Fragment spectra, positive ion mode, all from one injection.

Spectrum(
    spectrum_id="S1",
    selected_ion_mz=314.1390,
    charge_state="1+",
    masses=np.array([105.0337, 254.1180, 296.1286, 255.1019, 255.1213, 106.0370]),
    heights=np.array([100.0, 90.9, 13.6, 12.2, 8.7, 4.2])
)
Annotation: Likely formula C18H19NO4 ([M+H]+, ion C18H20NO4+). Confidence 0.85. Retention 242 s.
Peaks:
  296.1286 C18H18NO3+
  255.1019 C16H15O3+
  254.1180 C16H16NO2+
  105.0337 C7H5O+

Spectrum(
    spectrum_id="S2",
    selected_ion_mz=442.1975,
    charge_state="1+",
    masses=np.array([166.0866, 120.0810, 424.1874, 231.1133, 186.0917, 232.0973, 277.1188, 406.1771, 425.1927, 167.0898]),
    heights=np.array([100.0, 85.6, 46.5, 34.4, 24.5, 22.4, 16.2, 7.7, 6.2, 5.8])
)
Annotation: Ion formula C23H28N3O6+; adduct and structure open. Class: Carboxylic acids and derivatives. May be an in-source fragment. Confidence 1.00. Retention 207 s.
Peaks:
  424.1874 C23H26N3O5+
  406.1771 C23H24N3O4+
  277.1188 C14H17N2O4+
  232.0973 C13H14NO3+
  231.1133 C13H15N2O2+
  186.0917 C12H12NO+
  166.0866 C9H12NO2+
  120.0810 C8H10N+

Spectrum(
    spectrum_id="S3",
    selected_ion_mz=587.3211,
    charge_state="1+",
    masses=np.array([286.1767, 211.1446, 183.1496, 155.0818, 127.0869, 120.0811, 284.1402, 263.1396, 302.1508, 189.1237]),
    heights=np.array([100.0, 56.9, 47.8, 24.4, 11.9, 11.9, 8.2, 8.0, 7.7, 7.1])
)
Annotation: Likely formula C29H42N6O7 ([M+H]+, ion C29H43N6O7+). Class: Polypeptides. Confidence 0.97. Retention 196 s.
Peaks:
  302.1508 C16H20N3O3+
  286.1767 C13H24N3O4+
  284.1402 C16H18N3O2+
  263.1396 C14H19N2O3+
  211.1446 C11H19N2O2+
  189.1237 C8H17N2O3+
  183.1496 C10H19N2O+
  155.0818 C7H11N2O2+
  127.0869 C6H11N2O+
  120.0811 C8H10N+
Ranked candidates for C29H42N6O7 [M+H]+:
  0.13 CC(C)CC(NC(=O)C1CCCN1C(=O)C(Cc1ccccc1)NC(=O)C1CCCN1C(=O)CN)C(=O)NCC(=O)O (in silico)
  0.06 CCC(C)C(NC(=O)C1CCCN1C(=O)C(Cc1ccccc1)NC(=O)C1CCCN1C(=O)CN)C(=O)NCC(=O)O (in silico)
  0.81 not listed

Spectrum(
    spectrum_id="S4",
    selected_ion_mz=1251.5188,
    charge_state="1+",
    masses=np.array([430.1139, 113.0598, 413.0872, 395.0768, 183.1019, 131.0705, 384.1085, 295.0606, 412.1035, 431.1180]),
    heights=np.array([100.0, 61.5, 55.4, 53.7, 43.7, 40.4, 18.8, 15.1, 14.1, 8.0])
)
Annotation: Not annotated. Retention 422 s.

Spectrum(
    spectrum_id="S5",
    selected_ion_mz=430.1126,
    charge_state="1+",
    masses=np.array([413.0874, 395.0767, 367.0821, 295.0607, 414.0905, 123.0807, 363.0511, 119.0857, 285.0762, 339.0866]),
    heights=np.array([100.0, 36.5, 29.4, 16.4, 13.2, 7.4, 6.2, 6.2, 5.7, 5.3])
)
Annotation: Ion formula C21H20NO9+; adduct and structure open. Class: Tetracyclines. Confidence 0.99. Retention 421 s.
Peaks:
  413.0874 C21H17O9+
  395.0767 C21H15O8+
  367.0821 C20H15O7+
  363.0511 C20H11O7+
  339.0866 C19H15O6+
  295.0607 C17H11O5+
  285.0762 C16H13O5+
  123.0807 C8H11O+
  119.0857 C9H11+

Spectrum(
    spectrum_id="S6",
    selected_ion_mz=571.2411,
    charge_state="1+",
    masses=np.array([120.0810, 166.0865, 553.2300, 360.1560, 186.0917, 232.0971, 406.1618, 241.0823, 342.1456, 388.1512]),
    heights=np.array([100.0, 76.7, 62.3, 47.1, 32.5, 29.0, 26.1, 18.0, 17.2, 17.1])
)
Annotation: Likely formula C28H34N4O9 ([M+H]+, ion C28H35N4O9+). Class: Carboxylic acids and derivatives. Confidence 0.97. Retention 210 s.
Peaks:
  553.2300 C28H33N4O8+
  406.1618 C19H24N3O7+
  388.1512 C19H22N3O6+
  360.1560 C18H22N3O5+
  342.1456 C18H20N3O4+
  241.0823 C10H13N2O5+
  232.0971 C13H14NO3+
  186.0917 C12H12NO+
  166.0865 C9H12NO2+
  120.0810 C8H10N+

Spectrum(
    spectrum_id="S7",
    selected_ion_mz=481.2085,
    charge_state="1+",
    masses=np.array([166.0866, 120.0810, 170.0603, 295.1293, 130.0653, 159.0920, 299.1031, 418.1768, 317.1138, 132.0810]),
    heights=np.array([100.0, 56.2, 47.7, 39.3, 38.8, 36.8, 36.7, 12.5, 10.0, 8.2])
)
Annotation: Likely formula C25H28N4O6 ([M+H]+, ion C25H29N4O6+). Class: Carboxylic acids and derivatives. Confidence 0.98. Retention 193 s.
Peaks:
  418.1768 C24H24N3O4+
  317.1138 C16H17N2O5+
  299.1031 C16H15N2O4+
  295.1293 C14H19N2O5+
  170.0603 C11H8NO+
  166.0866 C9H12NO2+
  159.0920 C10H11N2+
  132.0810 C9H10N+
  130.0653 C9H8N+
  120.0810 C8H10N+
Ranked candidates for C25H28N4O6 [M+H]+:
  0.16 NC(Cc1c[nH]c2ccccc12)C(=O)NC(CCC(=O)NC(Cc1ccccc1)C(=O)O)C(=O)O (in silico)
  0.03 NC(Cc1c[nH]c2ccccc12)C(=O)NC(CCC(=O)O)C(=O)NC(Cc1ccccc1)C(=O)O
  0.81 not listed

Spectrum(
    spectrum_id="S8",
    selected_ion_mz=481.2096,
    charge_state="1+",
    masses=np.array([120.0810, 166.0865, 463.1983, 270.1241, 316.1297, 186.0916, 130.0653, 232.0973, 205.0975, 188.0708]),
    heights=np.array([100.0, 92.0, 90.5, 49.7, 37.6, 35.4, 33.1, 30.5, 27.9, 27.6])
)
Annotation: Likely formula C25H28N4O6 ([M+H]+, ion C25H29N4O6+). Class: Carboxylic acids and derivatives. Confidence 0.99. Retention 217 s.
Peaks:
  463.1983 C25H27N4O5+
  316.1297 C16H18N3O4+
  270.1241 C15H16N3O2+
  232.0973 C13H14NO3+
  205.0975 C11H13N2O2+
  188.0708 C11H10NO2+
  186.0916 C12H12NO+
  166.0865 C9H12NO2+
  130.0653 C9H8N+
  120.0810 C8H10N+
Ranked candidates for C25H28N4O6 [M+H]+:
  0.11 NC(CCC(=O)NC(Cc1ccccc1)C(=O)O)C(=O)NC(Cc1c[nH]c2ccccc12)C(=O)O (in silico)
  0.89 not listed

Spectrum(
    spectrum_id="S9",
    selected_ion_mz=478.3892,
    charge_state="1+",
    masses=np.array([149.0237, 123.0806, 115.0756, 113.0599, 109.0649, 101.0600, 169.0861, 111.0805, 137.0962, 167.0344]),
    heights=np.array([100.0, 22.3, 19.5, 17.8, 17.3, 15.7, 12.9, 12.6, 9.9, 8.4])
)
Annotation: Ion formula C29H52NO4+; adduct and structure open. Confidence 0.98. Retention 539 s.
Peaks:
  169.0861 C9H13O3+
  167.0344 C8H7O4+
  149.0237 C8H5O3+
  137.0962 C9H13O+
  123.0806 C8H11O+
  115.0756 C6H11O2+
  113.0599 C6H9O2+
  111.0805 C7H11O+
  109.0649 C7H9O+
  101.0600 C5H9O2+

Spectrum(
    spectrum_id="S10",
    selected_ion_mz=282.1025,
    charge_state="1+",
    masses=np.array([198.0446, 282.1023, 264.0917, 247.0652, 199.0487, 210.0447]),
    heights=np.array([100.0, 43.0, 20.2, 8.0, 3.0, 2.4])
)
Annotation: Likely formula C11H15N5O2S ([M+H]+, ion C11H16N5O2S+). Confidence 0.90. Retention 201 s.
Peaks:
  282.1023 precursor
  264.0917 C11H14N5OS+
  247.0652 C11H11N4OS+
  198.0446 C6H8N5OS+
Ranked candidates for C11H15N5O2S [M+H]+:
  0.10 CSc1nc(NCC=C(C)CO)c2[nH]c(=O)[nH]c2n1 (in silico)
  0.90 not listed

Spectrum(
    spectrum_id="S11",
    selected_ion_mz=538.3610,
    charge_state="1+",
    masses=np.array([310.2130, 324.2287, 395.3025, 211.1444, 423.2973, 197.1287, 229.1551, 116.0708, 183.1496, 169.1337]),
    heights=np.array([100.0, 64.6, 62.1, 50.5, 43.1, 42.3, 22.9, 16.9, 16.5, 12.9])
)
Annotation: Likely formula C27H47N5O6 ([M+H]+, ion C27H48N5O6+). Class: Polypeptides. Confidence 1.00. Retention 201 s.
Peaks:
  423.2973 C22H39N4O4+
  395.3025 C21H39N4O3+
  324.2287 C17H30N3O3+
  310.2130 C16H28N3O3+
  229.1551 C11H21N2O3+
  211.1444 C11H19N2O2+
  197.1287 C10H17N2O2+
  183.1496 C10H19N2O+
  169.1337 C9H17N2O+
  116.0708 C5H10NO2+

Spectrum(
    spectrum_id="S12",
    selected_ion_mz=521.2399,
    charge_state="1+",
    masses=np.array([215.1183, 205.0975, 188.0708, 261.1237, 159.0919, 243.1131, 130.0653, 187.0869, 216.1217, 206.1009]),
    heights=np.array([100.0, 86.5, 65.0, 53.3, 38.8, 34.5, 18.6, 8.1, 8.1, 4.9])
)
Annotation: Ion formula C28H33N4O6+; adduct and structure open. Class: Carboxylic acids and derivatives. Confidence 0.94. Retention 204 s.
Peaks:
  261.1237 C14H17N2O3+
  243.1131 C14H15N2O2+
  215.1183 C13H15N2O+
  205.0975 C11H13N2O2+
  188.0708 C11H10NO2+
  187.0869 C11H11N2O+
  159.0919 C10H11N2+
  130.0653 C9H8N+

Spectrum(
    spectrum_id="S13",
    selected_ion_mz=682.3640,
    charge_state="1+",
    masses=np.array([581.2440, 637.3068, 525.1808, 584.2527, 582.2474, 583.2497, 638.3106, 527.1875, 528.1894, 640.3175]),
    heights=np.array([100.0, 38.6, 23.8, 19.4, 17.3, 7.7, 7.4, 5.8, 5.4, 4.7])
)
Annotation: Unknown. Retention 497 s.

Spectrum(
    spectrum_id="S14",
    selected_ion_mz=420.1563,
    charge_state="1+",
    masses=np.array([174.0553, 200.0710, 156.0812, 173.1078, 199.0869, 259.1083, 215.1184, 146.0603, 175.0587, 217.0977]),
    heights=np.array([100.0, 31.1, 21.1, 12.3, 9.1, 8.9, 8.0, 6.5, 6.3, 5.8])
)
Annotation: Likely formula C23H21N3O5 ([M+H]+, ion C23H22N3O5+). Confidence 0.99. Retention 258 s.
Peaks:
  259.1083 C14H15N2O3+
  217.0977 C12H13N2O2+
  215.1184 C13H15N2O+
  200.0710 C12H10NO2+
  199.0869 C12H11N2O+
  174.0553 C10H8NO2+
  173.1078 C11H13N2+
  156.0812 C11H10N+
  146.0603 C9H8NO+

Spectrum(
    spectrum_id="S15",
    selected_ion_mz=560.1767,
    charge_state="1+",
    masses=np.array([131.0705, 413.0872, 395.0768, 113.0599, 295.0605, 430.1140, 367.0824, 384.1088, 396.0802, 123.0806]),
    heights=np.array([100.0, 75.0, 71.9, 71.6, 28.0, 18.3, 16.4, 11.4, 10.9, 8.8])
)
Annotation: Likely formula C27H29NO12 ([M+H]+, ion C27H30NO12+). Confidence 0.94. Retention 420 s.
Peaks:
  430.1140 C21H20NO9+
  413.0872 C21H17O9+
  395.0768 C21H15O8+
  384.1088 C20H18NO7+
  367.0824 C20H15O7+
  295.0605 C17H11O5+
  131.0705 C6H11O3+
  123.0806 C8H11O+
  113.0599 C6H9O2+

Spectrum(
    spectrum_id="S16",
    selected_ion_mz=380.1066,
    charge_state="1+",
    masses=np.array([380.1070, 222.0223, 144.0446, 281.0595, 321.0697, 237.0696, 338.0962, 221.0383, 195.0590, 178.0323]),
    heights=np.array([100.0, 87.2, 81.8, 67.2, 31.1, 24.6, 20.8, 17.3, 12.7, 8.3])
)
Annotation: Likely formula C20H17N3O3S ([M+H]+, ion C20H18N3O3S+). Confidence 0.93. Retention 313 s.
Peaks:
  380.1070 precursor
  338.0962 C18H16N3O2S+
  321.0697 C18H13N2O2S+
  222.0223 C10H8NO3S+
  195.0590 C9H11N2OS+
  178.0323 C9H8NOS+
  144.0446 C9H6NO+

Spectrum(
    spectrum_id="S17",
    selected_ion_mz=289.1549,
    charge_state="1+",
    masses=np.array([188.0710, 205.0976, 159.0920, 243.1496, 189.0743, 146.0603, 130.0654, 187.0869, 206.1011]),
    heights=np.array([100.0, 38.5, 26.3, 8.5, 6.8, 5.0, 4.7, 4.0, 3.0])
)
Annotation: Putatively Trp-C5:0 (C16H20N2O3, [M+H]+): C(C)CCC(=O)NC(Cc1c[nH]c2ccccc12)C(=O)O. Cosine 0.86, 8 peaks. Retention 262 s.
Peaks:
  243.1496 C15H19N2O+
  205.0976 C11H13N2O2+ from *NC(Cc1c[nH]c2ccccc12)C(=O)O
  188.0710 C11H10NO2+ from *C(Cc1c[nH]c2ccccc12)C(=O)O
  187.0869 C11H11N2O+
  159.0920 C10H11N2+ tryptophan immonium
  146.0603 C9H8NO+
  130.0654 C9H8N+ indolylmethyl (quinolinium)

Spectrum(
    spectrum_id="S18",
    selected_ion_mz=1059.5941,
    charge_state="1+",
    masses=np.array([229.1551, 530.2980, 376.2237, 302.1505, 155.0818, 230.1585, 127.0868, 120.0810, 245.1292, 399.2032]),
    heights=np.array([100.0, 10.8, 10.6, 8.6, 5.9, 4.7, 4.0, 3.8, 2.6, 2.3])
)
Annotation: Ion formula C54H79N10O12+; adduct and structure open. Class: Polypeptides. Confidence 0.96. Retention 208 s.
Peaks:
  302.1505 C16H20N3O3+
  229.1551 C11H21N2O3+
  155.0818 C7H11N2O2+
Ranked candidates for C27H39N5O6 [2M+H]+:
  0.30 CCC(C)C(NC(=O)C1CCCN1C(=O)C(Cc1ccccc1)NC(=O)C1CCCN1C(=O)CN)C(=O)O
  0.21 CC(C)CC(NC(=O)C1CCCN1C(=O)C(Cc1ccccc1)NC(=O)C1CCCN1C(=O)CN)C(=O)O
  0.49 not listed

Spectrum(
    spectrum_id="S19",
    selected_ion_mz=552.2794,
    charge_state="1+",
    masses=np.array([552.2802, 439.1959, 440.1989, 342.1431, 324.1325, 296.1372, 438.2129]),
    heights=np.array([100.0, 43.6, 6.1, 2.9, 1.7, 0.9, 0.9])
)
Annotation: Likely formula C27H39N5O6 ([M+Na]+, ion C27H39N5NaO6+). Class: Polypeptides. Confidence 0.98. Retention 206 s.
Ranked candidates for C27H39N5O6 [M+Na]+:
  0.48 CCC(C)C(NC(=O)C1CCCN1C(=O)C(Cc1ccccc1)NC(=O)C1CCCN1C(=O)CN)C(=O)O
  0.11 CC(C)CC(NC(=O)C1CCCN1C(=O)C(Cc1ccccc1)NC(=O)C1CCCN1C(=O)CN)C(=O)O
  0.41 not listed

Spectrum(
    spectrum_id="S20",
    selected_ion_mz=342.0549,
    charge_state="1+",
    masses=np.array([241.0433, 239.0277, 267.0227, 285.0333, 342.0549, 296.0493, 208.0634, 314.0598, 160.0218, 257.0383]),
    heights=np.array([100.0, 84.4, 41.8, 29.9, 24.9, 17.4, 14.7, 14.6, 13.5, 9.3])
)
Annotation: Ion formula C16H12N3O4S+; adduct and structure open. Confidence 0.95. Retention 211 s.
Peaks:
  342.0549 precursor
  314.0598 C15H12N3O3S+
  296.0493 C15H10N3O2S+
  285.0333 C14H9N2O3S+
  257.0383 C13H9N2O2S+
  241.0433 C13H9N2OS+
  239.0277 C13H7N2OS+
  208.0634 C13H8N2O+•
  160.0218 C9H6NS+
Ranked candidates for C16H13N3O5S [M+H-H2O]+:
  0.30 Indolokine A8, O=C(O)CNC(=O)C1=NC(C(=O)O)=C(c2c[nH]c3ccccc23)SC1
  0.70 not listed

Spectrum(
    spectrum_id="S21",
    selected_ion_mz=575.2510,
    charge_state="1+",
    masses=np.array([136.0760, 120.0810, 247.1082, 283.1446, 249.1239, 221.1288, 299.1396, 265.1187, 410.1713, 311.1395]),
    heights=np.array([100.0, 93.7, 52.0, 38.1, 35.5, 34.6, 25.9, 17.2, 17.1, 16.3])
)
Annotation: Likely formula C31H34N4O7 ([M+H]+, ion C31H35N4O7+). Confidence 0.99. Retention 223 s.
Peaks:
  410.1713 C22H24N3O5+
  311.1395 C18H19N2O3+
  299.1396 C17H19N2O3+
  283.1446 C17H19N2O2+
  265.1187 C13H17N2O4+
  249.1239 C13H17N2O3+
  247.1082 C13H15N2O3+
  221.1288 C12H17N2O2+
  136.0760 C8H10NO+
  120.0810 C8H10N+
Ranked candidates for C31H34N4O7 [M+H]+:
  0.11 CC(O)C1NC(=O)C(Cc2ccccc2)NC(=O)C(Cc2ccc(O)cc2)NC(=O)C(Cc2ccc(O)cc2)NC1=O (in silico)
  0.07 CC(O)C1NC(=O)C(Cc2ccc(O)cc2)NC(=O)C(Cc2ccc(O)cc2)NC(=O)C(Cc2ccccc2)NC1=O (in silico)
  0.82 not listed

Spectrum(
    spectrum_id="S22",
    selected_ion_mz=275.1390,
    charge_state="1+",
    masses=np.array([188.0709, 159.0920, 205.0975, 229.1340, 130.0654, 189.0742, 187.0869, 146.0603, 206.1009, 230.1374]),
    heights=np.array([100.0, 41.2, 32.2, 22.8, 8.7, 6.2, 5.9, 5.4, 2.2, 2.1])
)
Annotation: Likely formula C15H18N2O3 ([M+H]+, ion C15H19N2O3+). Class: Carboxylic acids and derivatives. Confidence 1.00. Retention 233 s.
Peaks:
  229.1340 C14H17N2O+
  205.0975 C11H13N2O2+
  188.0709 C11H10NO2+
  187.0869 C11H11N2O+
  159.0920 C10H11N2+
  146.0603 C9H8NO+
  130.0654 C9H8N+
Ranked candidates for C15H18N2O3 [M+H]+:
  0.07 3-(1H-indol-3-yl)-2-(2-methylpropanamido)propanoic acid, CC(C)C(=O)NC(Cc1c[nH]c2ccccc12)C(=O)O
  0.05 C4:0 N-Acyl Tryptophan, CCCC(=O)NC(Cc1c[nH]c2ccccc12)C(=O)O (in silico)
  0.88 not listed

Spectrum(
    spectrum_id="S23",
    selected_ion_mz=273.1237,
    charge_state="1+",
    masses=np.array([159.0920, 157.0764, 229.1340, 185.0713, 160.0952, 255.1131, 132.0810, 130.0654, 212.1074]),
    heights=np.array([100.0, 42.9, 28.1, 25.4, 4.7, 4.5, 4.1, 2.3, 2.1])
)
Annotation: Likely formula C15H16N2O3 ([M+H]+, ion C15H17N2O3+). Confidence 0.79. Retention 215 s.
Peaks:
  255.1131 C15H15N2O2+
  229.1340 C14H17N2O+
  185.0713 C11H9N2O+
  159.0920 C10H11N2+
  157.0764 C10H9N2+
  132.0810 C9H10N+

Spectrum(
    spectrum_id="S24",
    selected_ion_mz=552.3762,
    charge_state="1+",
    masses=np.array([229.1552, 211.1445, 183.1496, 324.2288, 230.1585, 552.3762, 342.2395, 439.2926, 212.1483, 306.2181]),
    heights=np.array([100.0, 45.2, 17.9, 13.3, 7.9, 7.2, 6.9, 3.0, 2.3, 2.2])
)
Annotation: Likely formula C28H49N5O6 ([M+H]+, ion C28H50N5O6+). Class: Carboxylic acids and derivatives. Confidence 0.98. Retention 229 s.
Peaks:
  552.3762 precursor
  342.2395 C17H32N3O4+
  324.2288 C17H30N3O3+
  229.1552 C11H21N2O3+
  211.1445 C11H19N2O2+
  183.1496 C10H19N2O+
Ranked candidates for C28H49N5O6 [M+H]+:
  0.33 CC(C)CC(N)C(=O)N1CCCC1C(=O)NC(CC(C)C)C(=O)N1CCCC1C(=O)NC(CC(C)C)C(=O)O
  0.10 CCC(C)C(N)C(=O)N1CCCC1C(=O)NC(C(=O)N1CCCC1C(=O)NC(C(=O)O)C(C)CC)C(C)CC (in silico)
  0.57 not listed

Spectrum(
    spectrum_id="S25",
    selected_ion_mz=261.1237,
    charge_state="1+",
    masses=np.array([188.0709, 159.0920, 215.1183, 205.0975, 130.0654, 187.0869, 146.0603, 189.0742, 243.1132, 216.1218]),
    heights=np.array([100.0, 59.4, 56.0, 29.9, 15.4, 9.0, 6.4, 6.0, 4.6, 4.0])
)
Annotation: Ion formula C14H17N2O3+; adduct and structure open. Class: Carboxylic acids and derivatives. May be an in-source fragment. Confidence 1.00. Retention 208 s.
Peaks:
  243.1132 C14H15N2O2+
  215.1183 C13H15N2O+
  205.0975 C11H13N2O2+
  188.0709 C11H10NO2+
  187.0869 C11H11N2O+
  159.0920 C10H11N2+
  146.0603 C9H8NO+
  130.0654 C9H8N+

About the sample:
Source: Streptomyces sp.
MS platform: Q Exactive
Method: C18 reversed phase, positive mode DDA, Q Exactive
Time: 14 days
Medium: ISP-2 agar
Extract: methanol
Material: culture extract
Project: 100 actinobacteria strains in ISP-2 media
